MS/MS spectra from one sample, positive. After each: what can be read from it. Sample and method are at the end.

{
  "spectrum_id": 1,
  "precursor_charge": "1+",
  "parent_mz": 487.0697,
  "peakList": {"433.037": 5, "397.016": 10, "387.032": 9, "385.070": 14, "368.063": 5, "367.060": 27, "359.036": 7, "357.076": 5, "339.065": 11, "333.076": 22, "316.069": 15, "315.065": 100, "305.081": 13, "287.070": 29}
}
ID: No annotation. Elutes at 3.2 min.

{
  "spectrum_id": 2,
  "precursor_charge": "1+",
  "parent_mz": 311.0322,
  "peakList": {"311.032": [48, "C14H12ClO6+ precursor"], "293.021": [74, "C14H10ClO5+"], "269.021": [20, "C12H10ClO5+"], "265.026": [47, "C13H10ClO4+"], "258.053": [16, "C14H10O5+•"], "230.057": [14, "C13H10O4+•"], "229.085": 7, "225.031": [8, "C11H10ClO3+"], "221.012": 10, "217.050": [34, "C12H9O4+"], "207.065": [100, "C11H11O4+"], "205.050": [11, "C11H9O4+"], "161.060": [55, "C10H9O2+"], "151.039": [8, "C8H7O3+"], "136.076": 9, "123.117": 12, "120.057": 9, "81.070": [8, "C6H9+"]}
}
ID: C14H12ClO6+; most likely C14H11ClO6 as [M+H]+. No structure assigned. (p = 0.96). Elutes at 3.2 min.

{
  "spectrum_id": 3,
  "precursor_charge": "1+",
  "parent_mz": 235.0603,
  "peakList": {"235.060": [100, "C12H11O5+ precursor"], "217.086": 4, "217.051": [2, "C12H9O4+"], "193.049": [2, "C10H9O4+"], "192.074": 1, "191.070": [11, "C11H11O3+"], "190.062": [1, "C11H10O3+•"], "189.091": 1, "175.075": 1, "161.060": [1, "C10H9O2+"], "151.039": [2, "C8H7O3+"], "135.080": [1, "C9H11O+"]}
}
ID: C12H11O5+; most likely C12H10O5 as [M+H]+. No structure assigned. (p = 1.00). Elutes at 3.2 min.
Candidates for C12H10O5 [M+H]+, with the chance of each: 0.24 COc1ccc2c(CC(=O)O)cc(=O)oc2c1 | 0.04 Cc1cc(O)cc2oc(CC(=O)O)cc(=O)c12 (in silico) | 0.03 2-(7-hydroxy-8-methyl-2-oxochromen-4-yl)acetic acid, Cc1c(O)ccc2c(CC(=O)O)cc(=O)oc12 | 0.69 none of these

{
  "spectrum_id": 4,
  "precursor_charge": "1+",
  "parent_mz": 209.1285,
  "peakList": {"209.129": [100, "C11H17N2O2+ precursor"], "191.118": [31, "C11H15N2O+"], "191.070": 19, "181.049": 3, "167.070": 4, "164.126": 3, "163.123": [54, "C10H15N2+"], "151.039": 6, "149.096": [3, "C10H13O+"], "149.023": 3, "137.107": [12, "C8H13N2+"]}
}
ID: Ion formula C11H17N2O2+; adduct and structure open. (p = 0.98). Elutes at 3.2 min.

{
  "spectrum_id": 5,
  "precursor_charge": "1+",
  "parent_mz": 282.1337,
  "peakList": {"282.135": [21, "C14H20NO5+ precursor"], "264.123": [11, "C14H18NO4+"], "245.081": 22, "238.107": [34, "C12H16NO4+"], "222.112": [87, "C12H16NO3+"], "220.097": [24, "C12H14NO3+"], "204.102": [44, "C12H14NO2+"], "203.070": [15, "C12H11O3+"], "188.055": [24, "C7H10NO5+"], "183.065": [32, "C9H11O4+"], "178.086": [100, "C10H12NO2+"], "150.091": [69, "C9H12NO+"], "139.075": [18, "C8H11O2+"], "133.101": [11, "C10H13+"], "126.055": [21, "C6H8NO2+"], "126.019": [14, "C5H4NO3+"], "111.080": [54, "C7H11O+"], "100.039": [16, "C4H6NO2+"]}
}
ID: C14H20NO5+; most likely C14H19NO5 as [M+H]+. No structure assigned. (p = 0.92). Elutes at 3.2 min.

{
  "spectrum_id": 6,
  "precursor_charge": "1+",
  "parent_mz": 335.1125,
  "peakList": {"317.102": [40, "C17H17O6+"], "300.095": 9, "299.091": [72, "C17H15O5+"], "293.058": 8, "273.112": [13, "C16H17O4+"], "258.089": 9, "242.089": 10, "241.086": [100, "C15H13O3+"], "226.062": [12, "C14H10O3+•"], "213.091": [14, "C14H13O2+"], "209.060": [28, "C14H9O2+"], "181.065": [23, "C13H9O+"], "177.103": 9, "161.060": [5, "C10H9O2+"], "121.065": [33, "C8H9O+"], "120.081": 8, "120.057": 8, "95.049": [7, "C6H7O+"]}
}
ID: C17H19O7+; most likely C17H18O7 as [M+H]+. No structure assigned. (p = 0.97). Elutes at 3.2 min.

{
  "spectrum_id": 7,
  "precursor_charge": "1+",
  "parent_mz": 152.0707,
  "peakList": {"152.071": [54, "C8H10NO2+ precursor"], "135.081": 10, "134.060": [15, "C8H8NO+"], "125.096": 6, "125.060": [9, "C7H9O2+"], "111.080": 10, "111.044": [19, "C6H7O2+"], "110.060": [100, "C6H8NO+"], "107.086": 13, "107.049": [10, "C7H7O+"], "97.029": [7, "C5H5O2+"], "97.010": 6, "93.070": [8, "C7H9+"], "88.023": 15, "88.004": 7, "87.004": 15, "79.054": [11, "C6H7+"], "67.054": [7, "C5H7+"]}
}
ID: C8H10NO2+; most likely C8H9NO2 as [M+H]+. No structure assigned. (p = 0.90). Elutes at 3.3 min.
Candidates for C8H9NO2 [M+H]+, with the chance of each: 0.35 Acetaminophen, CC(=O)Nc1ccc(O)cc1 | 0.07 3-acetyl-6-methyl-3H-pyridin-2-one, CC(=O)C1C=CC(C)=NC1=O | 0.58 none of these

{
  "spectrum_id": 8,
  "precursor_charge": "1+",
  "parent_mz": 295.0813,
  "peakList": {"295.081": [75, "C14H15O7+ precursor"], "277.071": [20, "C14H13O6+"], "259.060": [48, "C14H11O5+"], "235.060": [100, "C12H11O5+"], "233.080": 19, "231.065": [45, "C13H11O4+"], "221.081": [15, "C12H13O4+"], "207.100": 11, "207.065": [74, "C11H11O4+"], "205.086": [36, "C12H13O3+"], "203.070": [45, "C12H11O3+"], "202.108": 13, "189.055": [11, "C11H9O3+"], "177.091": [12, "C11H13O2+"], "163.075": [11, "C10H11O2+"], "143.094": 13, "123.117": 17, "102.091": 13}
}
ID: Ion formula C14H15O7+; adduct and structure open. (p = 0.99). Elutes at 3.3 min.

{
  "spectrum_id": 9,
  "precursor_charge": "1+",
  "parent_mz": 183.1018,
  "peakList": {"183.102": [100, "C10H15O3+ precursor"], "167.070": [6, "C9H11O3+"], "165.091": [21, "C10H13O2+"], "159.969": 4, "147.080": [3, "C10H11O+"], "141.959": 3, "141.055": [4, "C7H9O3+"], "139.075": [11, "C8H11O2+"], "137.096": [3, "C9H13O+"], "131.974": 5, "125.060": [8, "C7H9O2+"], "123.044": [11, "C7H7O2+"], "119.086": [5, "C9H11+"], "113.964": 11, "111.044": [19, "C6H7O2+"], "93.034": [3, "C6H5O+"], "83.049": [4, "C5H7O+"], "55.055": [5, "C4H7+"]}
}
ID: Ion formula C10H15O3+; adduct and structure open. (p = 1.00). Elutes at 3.3 min.

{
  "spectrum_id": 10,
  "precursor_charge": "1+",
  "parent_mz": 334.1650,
  "peakList": {"334.165": [24, "C18H24NO5+ precursor"], "293.058": 16, "288.053": 11, "270.043": 11, "241.086": [8, "C15H13O3+"], "164.070": [9, "C9H10NO2+"], "163.073": 10, "161.060": [13, "C10H9O2+"], "136.076": [10, "C8H10NO+"], "135.081": [9, "C9H11O+"], "133.065": [12, "C9H9O+"], "121.065": [100, "C8H9O+"], "120.058": 8, "107.049": [7, "C7H7O+"], "105.070": [11, "C8H9+"], "95.049": [17, "C6H7O+"], "83.049": [9, "C5H7O+"], "79.054": [9, "C6H7+"]}
}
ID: C18H24NO5+; most likely C18H23NO5 as [M+H]+. No structure assigned. (p = 0.97). Elutes at 3.3 min.

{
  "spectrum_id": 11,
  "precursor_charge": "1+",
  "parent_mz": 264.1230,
  "peakList": {"264.124": [16, "C14H18NO4+ precursor"], "246.113": [16, "C14H16NO3+"], "245.081": 14, "222.112": [8, "C12H16NO3+"], "219.066": [8, "C12H11O4+"], "217.085": [11, "C13H13O3+"], "205.106": 7, "204.102": [100, "C12H14NO2+"], "202.107": 7, "170.045": [24, "C7H8NO4+"], "139.075": [7, "C8H11O2+"], "126.055": [14, "C6H8NO2+"], "123.117": [16, "C9H15+"], "122.055": 15, "111.081": [16, "C7H11O+"], "102.091": [10, "C5H12NO+"], "95.086": [8, "C7H11+"], "81.070": [11, "C6H9+"]}
}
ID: C14H18NO4+; most likely C14H17NO4 as [M+H]+. No structure assigned. (p = 0.86). Elutes at 3.3 min.

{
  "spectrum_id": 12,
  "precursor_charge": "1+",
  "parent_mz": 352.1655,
  "peakList": {"352.166": [17, "C20H22N3O3+ precursor"], "205.097": [43, "C11H13N2O2+"], "189.074": 4, "188.071": [57, "C11H10NO2+"], "175.087": [5, "C10H11N2O+"], "146.060": [4, "C9H8NO+"], "121.084": 5, "120.081": [100, "C8H10N+ phenylalanine immonium"]}
}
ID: H-phe-trp-oh, C20H21N3O3, [M+H]+, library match (level 2). SMILES NC(Cc1ccccc1)C(=O)NC(Cc1c[nH]c2ccccc12)C(=O)O. Elutes at 3.3 min.

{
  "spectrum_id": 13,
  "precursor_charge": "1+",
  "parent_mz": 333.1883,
  "peakList": {"311.069": 4, "304.073": 4, "293.059": 19, "288.053": 11, "270.042": 10, "239.125": [13, "C9H15N6O2+"], "225.110": 55, "207.099": 6, "201.066": 5, "195.099": 28, "177.089": [7, "C7H9N6+"], "165.088": [17, "C6H9N6+"], "163.073": [100, "C6H7N6+"], "149.060": 5, "136.076": [8, "C8H10NO+"], "121.065": [13, "C8H9O+"], "120.058": 5}
}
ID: C12H25N6O5+; most likely C12H24N6O5 as [M+H]+. No structure assigned. (p = 0.94). Elutes at 3.3 min.
Candidates for C12H24N6O5 [M+H]+, with the chance of each: 0.47 COCN(COC)c1nc(NCO)nc(N(COC)COC)n1 | 0.30 COCNc1nc(N(CO)COC)nc(N(COC)COC)n1 | 0.23 none of these

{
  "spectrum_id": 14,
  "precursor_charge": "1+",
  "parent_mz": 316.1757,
  "peakList": {"216.123": [17, "C10H18NO4+"], "172.097": [85, "C8H14NO3+"], "165.076": [52, "C6H13O5+"], "160.016": 37, "150.063": 13, "149.060": [73, "C9H9O2+"], "147.065": [29, "C6H11O4+"], "135.081": [100, "C9H11O+"], "129.055": [49, "C6H9O3+"], "123.117": [11, "C9H15+"], "121.065": [11, "C8H9O+"], "111.044": [19, "C6H7O2+"], "107.086": [20, "C8H11+"], "105.033": [14, "C7H5O+"], "102.091": 29, "85.028": [11, "C4H5O2+"], "83.049": [14, "C5H7O+"], "69.034": [47, "C4H5O+"]}
}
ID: Ion formula C15H26NO6+; adduct and structure open. (p = 0.99). Elutes at 3.3 min.

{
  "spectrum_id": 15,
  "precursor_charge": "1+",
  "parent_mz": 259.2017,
  "peakList": {"259.201": [12, "C13H27N2O3+ precursor"], "231.065": 13, "203.070": 5, "185.165": [5, "C10H21N2O+"], "146.118": [57, "C7H16NO2+"], "86.096": [100, "C5H12N+"], "72.081": [21, "C4H10N+"], "69.070": [4, "C5H9+"]}
}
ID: C13H27N2O3+; most likely C13H26N2O3 as [M+H]+. No structure assigned. Likely class: Carboxylic acids and derivatives. (p = 0.96). Elutes at 3.3 min.
Candidates for C13H26N2O3 [M+H]+, with the chance of each: 0.17 CCOC(=O)C(NC(=O)C(N)C(C)CC)C(C)C (in silico) | 0.83 none of these

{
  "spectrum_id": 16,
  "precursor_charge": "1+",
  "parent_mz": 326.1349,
  "peakList": {"326.135": [100, "C14H20N3O6+ precursor"], "308.124": [23, "C14H18N3O5+"], "281.130": 3, "280.129": [36, "C13H18N3O4+"], "262.119": [5, "C13H16N3O3+"], "252.134": [6, "C12H18N3O3+"], "234.124": [4, "C12H16N3O2+"], "212.092": [2, "C10H14NO4+"], "197.092": [25, "C9H13N2O3+"], "196.109": 3, "179.082": [44, "C9H11N2O2+"], "169.097": [5, "C8H13N2O2+"], "152.107": [8, "C9H14NO+"], "151.086": [15, "C8H11N2O+"], "151.050": [3, "C7H7N2O2+"], "123.092": [5, "C7H11N2+"], "86.096": [3, "C5H12N+"], "81.034": [4, "C5H5O+"]}
}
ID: C14H20N3O6+; most likely C14H19N3O6 as [M+H]+. No structure assigned. Likely class: Carboxylic acids and derivatives. (p = 0.79). Elutes at 3.4 min.

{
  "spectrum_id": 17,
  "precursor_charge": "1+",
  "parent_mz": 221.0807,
  "peakList": {"221.081": [100, "C12H13O4+ precursor"], "203.070": [3, "C12H11O3+"], "193.086": [9, "C11H13O3+"], "191.070": [4, "C11H11O3+"], "179.070": [2, "C10H11O3+"], "177.055": [4, "C10H9O3+"], "175.075": [3, "C11H11O2+"], "165.055": [4, "C9H9O3+"], "155.035": 2, "137.023": [3, "C7H5O3+"], "120.045": 2, "111.044": [50, "C6H7O2+"], "83.049": [4, "C5H7O+"], "69.034": [30, "C4H5O+"]}
}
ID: Ion formula C12H13O4+; adduct and structure open. (p = 0.99). Elutes at 3.4 min.

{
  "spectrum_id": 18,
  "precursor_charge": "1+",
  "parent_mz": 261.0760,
  "peakList": {"261.076": [100, "C14H13O5+ precursor"], "243.065": [30, "C14H11O4+"], "233.081": [35, "C13H13O4+"], "218.138": 6, "218.089": 7, "217.086": [96, "C13H13O3+"], "215.070": [17, "C13H11O3+"], "205.086": [5, "C12H13O3+"], "199.075": [6, "C13H11O2+"], "189.091": [6, "C12H13O2+"], "187.075": [12, "C12H11O2+"], "161.137": 4, "86.096": 4, "72.081": 5}
}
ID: Ion formula C14H13O5+; adduct and structure open. (p = 1.00). Elutes at 3.4 min.

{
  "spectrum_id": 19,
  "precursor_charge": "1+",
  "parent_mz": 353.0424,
  "peakList": {"335.139": 5, "228.990": [6, "C9H6ClO5+"], "193.050": [8, "C10H9O4+"], "161.000": [10, "C6H6ClO3+"], "159.092": 11, "152.042": 5, "151.039": [100, "C8H7O3+"], "144.081": 4, "125.060": [9, "C7H9O2+"]}
}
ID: C16H14ClO7+; most likely C16H13ClO7 as [M+H]+. No structure assigned. (p = 0.93). Elutes at 3.4 min.

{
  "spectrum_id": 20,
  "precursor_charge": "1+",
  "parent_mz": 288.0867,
  "peakList": {"288.087": [9, "C15H14NO5+ precursor"], "270.076": [7, "C15H12NO4+"], "260.092": [33, "C14H14NO4+"], "244.069": 9, "243.065": [100, "C14H11O4+"], "242.081": [14, "C14H12NO3+"], "232.097": [8, "C13H14NO3+"], "215.070": [7, "C13H11O3+"], "187.075": [5, "C12H11O2+"], "113.060": [8, "C6H9O2+"]}
}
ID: C15H14NO5+; most likely C15H13NO5 as [M+H]+. No structure assigned. (p = 0.86). Elutes at 3.4 min.

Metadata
Organism or sample type: Alternaria
MS platform: Q Exactive
Sample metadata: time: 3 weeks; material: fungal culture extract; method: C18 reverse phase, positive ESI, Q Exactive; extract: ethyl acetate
Study: Chemical and Genetic Fungal Diversity
Keywords: LCMS, ALTERNARIA
MassIVE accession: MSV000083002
